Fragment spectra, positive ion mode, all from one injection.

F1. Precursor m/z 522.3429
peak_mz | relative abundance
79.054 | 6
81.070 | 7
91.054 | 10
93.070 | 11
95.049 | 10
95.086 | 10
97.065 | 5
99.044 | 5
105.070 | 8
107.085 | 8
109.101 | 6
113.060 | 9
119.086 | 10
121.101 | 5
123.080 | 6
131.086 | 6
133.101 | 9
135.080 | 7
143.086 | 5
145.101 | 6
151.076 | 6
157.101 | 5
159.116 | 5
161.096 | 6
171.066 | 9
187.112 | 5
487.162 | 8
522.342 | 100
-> Best ion formula, uncertain: C29H48NO7+. Estimated probability 0.72. RT 9.5 min.
Annotated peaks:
79.054: C6H7+
81.070: C6H9+
91.054: C7H7+
93.070: C7H9+
95.049: C6H7O+
95.086: C7H11+
97.065: C6H9O+
99.044: C5H7O2+
105.070: C8H9+
107.085: C8H11+
109.101: C8H13+
113.060: C6H9O2+
119.086: C9H11+
121.101: C9H13+
123.080: C8H11O+
131.086: C10H11+
133.101: C10H13+
135.080: C9H11O+
143.086: C11H11+
145.101: C11H13+
151.076: C9H11O2+
157.101: C12H13+
159.116: C12H15+
161.096: C11H13O+
171.066: C8H11O4+
187.112: C13H15O+
522.342: precursor

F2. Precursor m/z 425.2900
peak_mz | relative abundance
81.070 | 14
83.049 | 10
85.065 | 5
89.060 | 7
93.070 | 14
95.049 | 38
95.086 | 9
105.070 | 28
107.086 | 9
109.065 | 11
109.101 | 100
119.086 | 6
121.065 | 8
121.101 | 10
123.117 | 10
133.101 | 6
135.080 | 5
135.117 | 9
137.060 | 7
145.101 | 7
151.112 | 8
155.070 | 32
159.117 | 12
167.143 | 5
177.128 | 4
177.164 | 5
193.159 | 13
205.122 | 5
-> Ion formula C24H41O6+; adduct and structure open. Estimated probability 1.00. RT 9.5 min.
Annotated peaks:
81.070: C6H9+
83.049: C5H7O+
85.065: C5H9O+
93.070: C7H9+
95.049: C6H7O+
95.086: C7H11+
105.070: C8H9+
107.086: C8H11+
109.065: C7H9O+
109.101: C8H13+
119.086: C9H11+
121.065: C8H9O+
121.101: C9H13+
123.117: C9H15+
133.101: C10H13+
135.080: C9H11O+
135.117: C10H15+
137.060: C8H9O2+
145.101: C11H13+
151.112: C10H15O+
155.070: C8H11O3+
159.117: C12H15+
167.143: C11H19O+
177.128: C12H17O+
177.164: C13H21+
193.159: C13H21O+
205.122: C13H17O2+

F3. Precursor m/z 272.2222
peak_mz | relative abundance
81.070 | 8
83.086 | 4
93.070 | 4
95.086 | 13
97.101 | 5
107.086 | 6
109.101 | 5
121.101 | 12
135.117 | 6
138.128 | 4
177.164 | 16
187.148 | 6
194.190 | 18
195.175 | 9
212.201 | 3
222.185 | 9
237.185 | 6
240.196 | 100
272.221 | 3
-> Ion formula C15H30NO3+; adduct and structure open. Estimated probability 1.00. RT 9.5 min.
Annotated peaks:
81.070: C6H9+
95.086: C7H11+
97.101: C7H13+
107.086: C8H11+
109.101: C8H13+
121.101: C9H13+
135.117: C10H15+
177.164: C13H21+ (C2H9NO3 lost)
187.148: C14H19+ (CH11NO3 lost)
194.190: C13H24N+ (C2H6O3 lost)
195.175: C13H23O+ (C2H7NO2 lost)
222.185: C14H24NO+ (CH6O2 lost)
237.185: C15H25O2+ (H2O + NH3 lost)
240.196: C14H26NO2+ (CH4O lost)
272.221: precursor

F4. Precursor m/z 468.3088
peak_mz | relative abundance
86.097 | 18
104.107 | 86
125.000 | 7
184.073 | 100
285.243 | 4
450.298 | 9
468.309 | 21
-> [M+H]+ of LPC 14:0, C22H46NO7P (rule-based lipid annotation). RT 9.5 min.
Annotated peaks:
86.097: C5H12N+
104.107: C5H14NO+
125.000: C2H6O4P+
184.073: C5H15NO4P+
450.298: C22H45NO6P+ (H2O lost)
468.309: precursor

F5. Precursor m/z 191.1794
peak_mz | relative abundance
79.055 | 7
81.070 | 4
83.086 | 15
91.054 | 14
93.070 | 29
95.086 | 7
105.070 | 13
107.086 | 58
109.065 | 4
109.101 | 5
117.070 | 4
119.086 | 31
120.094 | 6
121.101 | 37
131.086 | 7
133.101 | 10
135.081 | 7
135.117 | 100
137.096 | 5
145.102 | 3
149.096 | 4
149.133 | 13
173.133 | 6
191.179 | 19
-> Ion formula C14H23+; adduct and structure open. Estimated probability 1.00. RT 9.5 min.
Annotated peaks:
79.055: C6H7+
83.086: C6H11+
91.054: C7H7+
93.070: C7H9+ (C7H14 lost)
95.086: C7H11+ (C7H12 lost)
105.070: C8H9+ (C6H14 lost)
107.086: C8H11+ (C6H12 lost)
109.101: C8H13+ (C6H10 lost)
119.086: C9H11+ (C5H12 lost)
121.101: C9H13+ (C5H10 lost)
133.101: C10H13+ (C4H10 lost)
135.117: C10H15+ (C4H8 lost)
149.133: C11H17+ (C3H6 lost)
191.179: precursor

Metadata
Source given for the study: Ocean Environmental Samples
Acquired on: Q Exactive
Study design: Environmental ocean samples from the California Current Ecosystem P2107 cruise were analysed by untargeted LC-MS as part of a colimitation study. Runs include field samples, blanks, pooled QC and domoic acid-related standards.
Method: Q Exactive
Data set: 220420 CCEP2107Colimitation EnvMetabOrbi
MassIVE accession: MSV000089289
